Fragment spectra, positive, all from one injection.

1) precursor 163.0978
msms = [(79.0296, 14), (81.0454, 291, "C4H5N2+ loss of C4H6N2"), (82.0532, 266), (83.0608, 22), (95.0611, 101, "C5H7N2+ loss of C3H4N2"), (97.0766, 162, "C5H9N2+ loss of C3H2N2"), (98.0718, 18), (99.0441, 10), (105.0453, 17), (107.0610, 16), (107.0859, 9), (110.0718, 20), (119.0607, 9), (120.0558, 20), (121.0647, 9), (121.0762, 60, "C7H9N2+ loss of CH2N2"), (122.0716, 843, "C6H8N3+ loss of C2H3N"), (123.0794, 257, "C6H9N3+•"), (136.0871, 396, "C7H10N3+ loss of HCN"), (140.0821, 132), (146.0714, 27), (163.0979, 1000, "precursor")]
-> Composition C8H11N4+; not identified further. (p = 1.00). RT = 12.0 min

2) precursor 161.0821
msms = [(79.0297, 128, "C4H3N2+ loss of C4H6N2"), (81.0455, 22), (93.0453, 214, "C5H5N2+ loss of C3H4N2"), (95.0547, 17), (95.0609, 40, "C5H7N2+ loss of C3H2N2"), (96.0450, 45), (99.0446, 382), (105.0704, 19), (107.0609, 48, "C6H7N2+ loss of C2H2N2"), (119.0610, 43, "C7H7N2+ loss of CH2N2"), (119.0850, 20), (120.0560, 698, "C6H6N3+ loss of C2H3N"), (121.0638, 724, "C6H7N3+•"), (134.0715, 148, "C7H8N3+ loss of HCN"), (138.0662, 142), (161.0824, 1000, "precursor")]
-> Composition C8H9N4+; not identified further. (p = 1.00). RT = 12.0 min

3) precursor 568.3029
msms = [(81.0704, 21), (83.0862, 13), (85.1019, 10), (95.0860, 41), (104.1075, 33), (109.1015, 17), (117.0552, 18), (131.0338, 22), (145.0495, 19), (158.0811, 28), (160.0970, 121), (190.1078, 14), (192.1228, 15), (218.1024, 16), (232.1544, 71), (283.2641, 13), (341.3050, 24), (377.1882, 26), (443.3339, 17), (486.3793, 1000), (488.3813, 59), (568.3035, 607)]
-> Unassigned. RT = 12.0 min

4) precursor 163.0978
msms = [(79.0298, 12), (81.0454, 324, "C4H5N2+ loss of C4H6N2"), (82.0532, 355), (83.0611, 17), (95.0610, 141, "C5H7N2+ loss of C3H4N2"), (97.0766, 206, "C5H9N2+ loss of C3H2N2"), (98.0717, 24), (105.0452, 17), (107.0609, 16), (108.0559, 10), (110.0718, 15), (120.0559, 36), (121.0764, 64, "C7H9N2+ loss of CH2N2"), (122.0716, 1000, "C6H8N3+ loss of C2H3N"), (123.0794, 337, "C6H9N3+•"), (136.0871, 467, "C7H10N3+ loss of HCN"), (140.0819, 120), (146.0714, 24), (163.0979, 938, "precursor")]
-> Composition C8H11N4+; not identified further. (p = 1.00). RT = 11.5 min

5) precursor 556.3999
msms = [(81.0705, 307, "C6H9+"), (84.0450, 770, "C4H6NO+"), (85.0290, 242, "C4H5O2+"), (93.0704, 188, "C7H9+"), (95.0861, 322, "C7H11+"), (102.0555, 321, "C4H8NO2+"), (105.0703, 159, "C8H9+"), (107.0860, 218, "C8H11+"), (109.1017, 186, "C8H13+"), (119.0859, 147, "C9H11+"), (121.0652, 195, "C8H9O+"), (121.1016, 174, "C9H13+"), (133.1013, 127, "C10H13+"), (135.1170, 200, "C10H15+"), (145.1013, 517, "C11H13+"), (147.1170, 271, "C11H15+"), (149.1328, 119, "C11H17+"), (157.1013, 273, "C12H13+"), (159.1169, 1000, "C12H15+"), (161.1327, 207, "C12H17+"), (171.1168, 161, "C13H15+"), (173.1325, 367, "C13H17+"), (175.1483, 162, "C13H19+"), (199.1479, 120, "C15H19+"), (201.1274, 203, "C14H17O+"), (395.3312, 256, "C28H43O+"), (437.3416, 434, "C30H45O2+"), (455.3534, 178, "C30H47O3+")]
-> Composition C34H54NO5+; not identified further. (p = 0.99). RT = 11.5 min

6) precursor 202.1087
msms = [(79.0298, 106, "C4H3N2+"), (81.0452, 20), (92.0499, 11), (93.0454, 119, "C5H5N2+"), (95.0609, 31), (96.0451, 13), (107.0605, 19), (109.0762, 14), (111.0562, 17), (119.0607, 20), (120.0559, 204, "C6H6N3+ loss of C4H6N2"), (121.0638, 56), (122.0714, 20), (128.1436, 41), (129.1471, 91), (132.0556, 10), (134.0717, 66, "C7H8N3+ loss of C3H4N2"), (136.0872, 48, "C7H10N3+ loss of C3H2N2"), (138.0661, 12), (144.0556, 12), (148.0878, 14), (149.0828, 17), (150.0664, 23), (161.0823, 1000, "C8H9N4+ loss of C2H3N"), (162.0909, 50), (175.0982, 50, "C9H11N4+ loss of HCN"), (179.0928, 197), (202.1089, 389, "precursor")]
-> Composition C10H12N5+; not identified further. (p = 0.99). RT = 11.5 min

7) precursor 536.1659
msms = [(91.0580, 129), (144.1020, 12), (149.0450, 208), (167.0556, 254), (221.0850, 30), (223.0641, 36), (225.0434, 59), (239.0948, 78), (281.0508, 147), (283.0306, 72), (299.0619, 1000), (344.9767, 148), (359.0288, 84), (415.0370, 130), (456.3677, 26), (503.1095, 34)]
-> Unknown. RT = 11.7 min

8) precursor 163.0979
msms = [(79.0297, 9), (81.0454, 252, "C4H5N2+ loss of C4H6N2"), (82.0532, 244), (83.0610, 19), (93.0446, 9), (95.0610, 122, "C5H7N2+ loss of C3H4N2"), (97.0765, 164, "C5H9N2+ loss of C3H2N2"), (98.0717, 20), (105.0450, 11), (107.0605, 14), (108.0559, 10), (109.0768, 15), (110.0717, 15), (120.0559, 25), (121.0765, 43, "C7H9N2+ loss of CH2N2"), (122.0716, 852, "C6H8N3+ loss of C2H3N"), (123.0794, 265, "C6H9N3+•"), (136.0870, 433, "C7H10N3+ loss of HCN"), (140.0819, 110), (146.0714, 34, "C8H8N3+ loss of NH3"), (163.0979, 1000, "precursor")]
-> Composition C8H11N4+; not identified further. (p = 1.00). RT = 12.1 min

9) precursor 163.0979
msms = [(79.0297, 15), (81.0454, 251, "C4H5N2+ loss of C4H6N2"), (81.0704, 12), (82.0532, 239), (83.0608, 11), (93.0451, 17), (95.0611, 116, "C5H7N2+ loss of C3H4N2"), (96.0689, 14), (97.0766, 155, "C5H9N2+ loss of C3H2N2"), (98.0718, 13), (99.0440, 12), (107.0609, 14), (109.0766, 18), (110.0717, 16), (119.0610, 10), (120.0558, 22), (121.0764, 38, "C7H9N2+ loss of CH2N2"), (121.1011, 11), (122.0716, 805, "C6H8N3+ loss of C2H3N"), (123.0794, 248, "C6H9N3+•"), (136.0872, 388, "C7H10N3+ loss of HCN"), (140.0820, 89), (146.0713, 27), (148.0746, 17), (163.0979, 1000, "precursor")]
-> Composition C8H11N4+; not identified further. (p = 1.00). RT = 12.2 min

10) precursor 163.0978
msms = [(79.0299, 15), (81.0454, 294, "C4H5N2+ loss of C4H6N2"), (82.0532, 310), (83.0611, 15), (95.0610, 121, "C5H7N2+ loss of C3H4N2"), (97.0766, 175, "C5H9N2+ loss of C3H2N2"), (98.0718, 19), (105.0451, 12), (107.0609, 10), (107.0863, 9), (108.0561, 13), (109.0764, 10), (110.0720, 22), (120.0561, 22), (121.0642, 11), (121.0762, 51, "C7H9N2+ loss of CH2N2"), (122.0716, 860, "C6H8N3+ loss of C2H3N"), (123.0794, 304, "C6H9N3+•"), (135.0797, 10), (136.0871, 436, "C7H10N3+ loss of HCN"), (140.0819, 135), (146.0718, 30), (163.0980, 1000, "precursor")]
-> Composition C8H11N4+; not identified further. (p = 1.00). RT = 11.6 min

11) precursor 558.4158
msms = [(81.0706, 415, "C6H9+"), (84.0450, 877, "C4H6NO+"), (85.0290, 298, "C4H5O2+"), (93.0705, 170, "C7H9+"), (95.0861, 429, "C7H11+"), (102.0554, 480, "C4H8NO2+"), (105.0703, 199, "C8H9+"), (107.0859, 177, "C8H11+"), (109.1015, 298, "C8H13+"), (121.0653, 169, "C8H9O+"), (121.1016, 206, "C9H13+"), (123.1169, 147, "C9H15+"), (131.0856, 141, "C10H11+"), (135.1170, 200, "C10H15+"), (145.1013, 492, "C11H13+"), (147.1171, 211, "C11H15+"), (149.1327, 168, "C11H17+"), (157.1013, 342, "C12H13+"), (159.1169, 1000, "C12H15+"), (161.1328, 182, "C12H17+"), (173.1326, 269, "C13H17+"), (175.1484, 188, "C13H19+"), (201.1277, 139, "C14H17O+"), (281.2468, 161), (379.3371, 252, "C28H43+"), (397.3458, 154), (439.3558, 334), (522.3967, 175, "C34H52NO3+ loss of 2 H2O")]
-> Composition C34H56NO5+; not identified further. (p = 0.96). RT = 11.5 min

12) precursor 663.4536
msms = [(251.0473, 17), (327.0784, 207), (383.0910, 11), (383.1411, 350, "C22H24O4P+"), (439.2036, 565, "C26H32O4P+"), (495.2664, 1000, "C30H40O4P+"), (551.3288, 471, "C34H48O4P+"), (607.3919, 241, "C38H56O4P+ loss of C4H8"), (663.4569, 49, "precursor")]
-> Neutral formula C42H63O4P ([M+H]+); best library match Tris(2,4-di-tert-butylphenyl)phosphate, SMILES CC(C)(C)c1ccc(OP(=O)(Oc2ccc(C(C)(C)C)cc2C(C)(C)C)Oc2ccc(C(C)(C)C)cc2C(C)(C)C)c(C(C)(C)C)c1. Belongs to Organic acids and derivatives > Organic phosphoric acids and derivatives. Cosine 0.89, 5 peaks. RT = 12.3 min

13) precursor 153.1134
msms = [(82.0657, 12), (83.0610, 40, "C4H7N2+ loss of C3H6N2"), (84.0563, 14), (85.0767, 171, "C4H9N2+ loss of C3H4N2"), (93.0704, 13), (94.0656, 15), (95.0610, 277, "C5H7N2+ loss of C2H6N2"), (96.0451, 12), (96.0685, 18), (97.0764, 36), (98.0716, 21), (107.0861, 14), (109.0764, 79, "C6H9N2+ loss of CH4N2"), (110.0717, 346, "C5H8N3+ loss of C2H5N"), (111.0555, 14), (111.0798, 237), (111.0920, 276, "C6H11N2+ loss of CH2N2"), (112.0873, 1000, "C5H10N3+ loss of C2H3N"), (122.0713, 21), (124.0867, 20), (125.0820, 17), (126.1026, 37), (136.0871, 338, "C7H10N3+ loss of NH3"), (153.1134, 818, "precursor")]
-> Composition C7H13N4+; not identified further. (p = 1.00). RT = 11.7 min

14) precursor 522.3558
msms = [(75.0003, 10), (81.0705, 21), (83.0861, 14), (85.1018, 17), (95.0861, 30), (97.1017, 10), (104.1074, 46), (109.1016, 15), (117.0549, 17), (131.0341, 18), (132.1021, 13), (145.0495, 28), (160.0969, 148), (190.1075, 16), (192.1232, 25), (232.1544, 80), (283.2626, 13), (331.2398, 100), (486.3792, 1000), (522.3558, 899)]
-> Unassigned. RT = 11.9 min

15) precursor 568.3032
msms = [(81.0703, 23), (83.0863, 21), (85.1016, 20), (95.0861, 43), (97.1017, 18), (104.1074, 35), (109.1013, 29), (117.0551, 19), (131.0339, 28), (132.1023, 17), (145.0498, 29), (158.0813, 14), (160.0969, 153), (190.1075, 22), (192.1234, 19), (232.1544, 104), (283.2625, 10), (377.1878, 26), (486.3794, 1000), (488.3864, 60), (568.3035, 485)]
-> No confident match or formula. RT = 12.1 min

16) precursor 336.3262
msms = [(79.0550, 152, "C6H7+"), (81.0705, 908, "C6H9+"), (83.0862, 494, "C6H11+"), (91.0549, 139, "C7H7+"), (93.0705, 202, "C7H9+"), (95.0861, 1000, "C7H11+"), (97.0652, 118, "C6H9O+"), (97.1017, 469, "C7H13+"), (100.0763, 146, "C5H10NO+"), (105.0702, 122, "C8H9+"), (107.0860, 208, "C8H11+"), (109.1016, 662, "C8H13+"), (111.0809, 124, "C7H11O+"), (111.1174, 150, "C8H15+"), (114.0918, 125, "C6H12NO+"), (119.0858, 189, "C9H11+"), (121.1015, 309, "C9H13+"), (123.1171, 341, "C9H15+"), (133.1013, 289, "C10H13+"), (135.1170, 291, "C10H15+"), (137.1326, 141, "C10H17+"), (147.1170, 239, "C11H15+"), (149.1328, 133, "C11H17+"), (161.1326, 198, "C12H17+"), (175.1485, 128, "C13H19+"), (301.2892, 385, "C22H37+ loss of H2O + NH3"), (319.2997, 646, "C22H39O+ loss of NH3"), (336.3266, 222, "precursor")]
-> Ion C22H42NO+, likely [M+H]+ of C22H41NO; structure open. (p = 0.95). RT = 12.2 min

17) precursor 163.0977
msms = [(79.0298, 12), (80.0376, 10), (81.0454, 341, "C4H5N2+ loss of C4H6N2"), (82.0532, 338), (83.0612, 18), (95.0610, 135, "C5H7N2+ loss of C3H4N2"), (97.0765, 214, "C5H9N2+ loss of C3H2N2"), (98.0718, 14), (105.0453, 19), (107.0612, 18), (107.0856, 16), (108.0561, 10), (109.0765, 16), (110.0717, 13), (120.0561, 28), (121.0640, 11), (121.0763, 61, "C7H9N2+ loss of CH2N2"), (122.0716, 958, "C6H8N3+ loss of C2H3N"), (123.0795, 330, "C6H9N3+•"), (136.0871, 445, "C7H10N3+ loss of HCN"), (140.0819, 131), (146.0715, 42, "C8H8N3+ loss of NH3"), (163.0979, 1000, "precursor")]
-> Composition C8H11N4+; not identified further. (p = 1.00). RT = 11.7 min

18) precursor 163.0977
msms = [(79.0297, 12), (80.0503, 11), (81.0454, 263, "C4H5N2+ loss of C4H6N2"), (82.0532, 307), (83.0611, 18), (93.0455, 10), (95.0610, 134, "C5H7N2+ loss of C3H4N2"), (97.0766, 168, "C5H9N2+ loss of C3H2N2"), (98.0719, 19), (99.0446, 12), (99.0564, 10), (105.0453, 19), (107.0611, 14), (107.0859, 16), (108.0560, 12), (109.0767, 10), (110.0718, 13), (120.0562, 18), (121.0767, 62, "C7H9N2+ loss of CH2N2"), (122.0717, 885, "C6H8N3+ loss of C2H3N"), (123.0794, 270, "C6H9N3+•"), (135.0666, 10), (135.0795, 10), (136.0871, 398, "C7H10N3+ loss of HCN"), (140.0820, 142), (145.1013, 11), (146.0714, 32), (163.0980, 1000, "precursor")]
-> Composition C8H11N4+; not identified further. (p = 1.00). RT = 11.8 min

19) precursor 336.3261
msms = [(79.0550, 134, "C6H7+"), (81.0706, 855, "C6H9+"), (83.0862, 528, "C6H11+"), (91.0548, 117, "C7H7+"), (93.0703, 183, "C7H9+"), (95.0861, 1000, "C7H11+"), (97.0656, 102, "C6H9O+"), (97.1018, 476, "C7H13+"), (100.0764, 140, "C5H10NO+"), (107.0860, 201, "C8H11+"), (109.1016, 625, "C8H13+"), (111.0809, 106, "C7H11O+"), (111.1174, 176, "C8H15+"), (114.0918, 139, "C6H12NO+"), (119.0858, 145, "C9H11+"), (121.1015, 283, "C9H13+"), (123.1171, 363, "C9H15+"), (128.1072, 108, "C7H14NO+"), (133.1013, 228, "C10H13+"), (135.1170, 271, "C10H15+"), (137.1326, 142, "C10H17+"), (147.1172, 158, "C11H15+"), (149.1326, 191, "C11H17+"), (161.1328, 156, "C12H17+"), (175.1489, 120, "C13H19+"), (301.2892, 350, "C22H37+ loss of H2O + NH3"), (319.2997, 777, "C22H39O+ loss of NH3"), (336.3264, 263, "precursor")]
-> Ion C22H42NO+, likely [M+H]+ of C22H41NO; structure open. (p = 0.95). RT = 11.8 min

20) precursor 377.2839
msms = [(81.0705, 110, "C6H9+"), (83.0861, 36, "C6H11+"), (95.0860, 97, "C7H11+"), (97.1016, 41, "C7H13+"), (102.9123, 31), (105.0705, 54, "C8H9+"), (109.1019, 105, "C8H13+"), (111.1171, 38, "C8H15+"), (131.0864, 49, "C10H11+"), (133.1015, 75, "C10H13+"), (161.1332, 32, "C12H17+"), (171.0809, 77, "C12H11O+"), (171.1182, 38, "C13H15+"), (173.0965, 424, "C12H13O+"), (195.1169, 38, "C15H15+"), (199.1134, 57, "C14H15O+"), (209.1327, 57, "C16H17+"), (223.1121, 128, "C16H15O+"), (225.1279, 94, "C16H17O+"), (237.1285, 45, "C17H17O+"), (239.1438, 39, "C17H19O+"), (241.1577, 40), (247.1484, 117, "C19H19+"), (265.1592, 58, "C19H21O+"), (266.1656, 73), (267.1742, 163), (359.2730, 36), (377.2840, 1000, "precursor")]
-> Composition C27H37O+; not identified further. (p = 1.00). RT = 12.2 min

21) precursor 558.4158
msms = [(81.0705, 571, "C6H9+"), (84.0450, 1000, "C4H6NO+"), (85.0290, 379, "C4H5O2+"), (93.0704, 260, "C7H9+"), (95.0861, 719, "C7H11+"), (102.0555, 534, "C4H8NO2+"), (105.0704, 212, "C8H9+"), (107.0859, 341, "C8H11+"), (109.1016, 474, "C8H13+"), (119.0857, 214, "C9H11+"), (121.0651, 207, "C8H9O+"), (121.1015, 258, "C9H13+"), (123.1170, 216, "C9H15+"), (133.0648, 114, "C9H9O+"), (133.1015, 184, "C10H13+"), (135.1169, 270, "C10H15+"), (145.1013, 197, "C11H13+"), (147.1167, 191, "C11H15+"), (149.1325, 228, "C11H17+"), (159.1168, 272, "C12H15+"), (161.1324, 328, "C12H17+"), (163.1479, 121, "C12H19+"), (173.1325, 134, "C13H17+"), (175.1479, 184, "C13H19+"), (397.3466, 183, "C28H45O+"), (439.3575, 276, "C30H47O2+"), (457.3679, 885, "C30H49O3+"), (558.4169, 194, "precursor")]
-> Composition C34H56NO5+; not identified further. (p = 0.96). RT = 11.7 min

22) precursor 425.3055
msms = [(81.0705, 213, "C6H9+"), (83.0863, 161, "C6H11+"), (89.0604, 272), (91.0547, 89, "C7H7+"), (93.0706, 107, "C7H9+"), (95.0498, 84, "C6H7O+"), (95.0861, 257, "C7H11+"), (97.0655, 98, "C6H9O+"), (107.0859, 246, "C8H11+"), (109.1015, 247, "C8H13+"), (119.0862, 134, "C9H11+"), (121.1016, 152, "C9H13+"), (123.1170, 170, "C9H15+"), (131.0862, 78, "C10H11+"), (133.0862, 90), (133.1017, 146, "C10H13+"), (135.1173, 136, "C10H15+"), (137.1324, 94, "C10H17+"), (147.1174, 96, "C11H15+"), (161.1329, 108, "C12H17+"), (173.0966, 153, "C12H13O+"), (187.0757, 84, "C12H11O2+"), (187.1124, 108, "C13H15O+"), (189.0913, 1000, "C12H13O2+"), (203.1077, 93, "C13H15O2+"), (249.2215, 181, "C17H29O+"), (393.2805, 89, "C27H37O2+ loss of CH4O"), (407.2907, 88)]
-> Tentative composition C28H41O3+. (p = 0.82). RT = 11.4 min

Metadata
Source given for the study: environmental samples
Instrument: Q Exactive
Preparation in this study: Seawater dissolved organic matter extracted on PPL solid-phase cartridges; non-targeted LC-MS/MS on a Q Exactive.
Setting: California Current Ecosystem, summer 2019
Extract: PPL solid-phase extraction
Material: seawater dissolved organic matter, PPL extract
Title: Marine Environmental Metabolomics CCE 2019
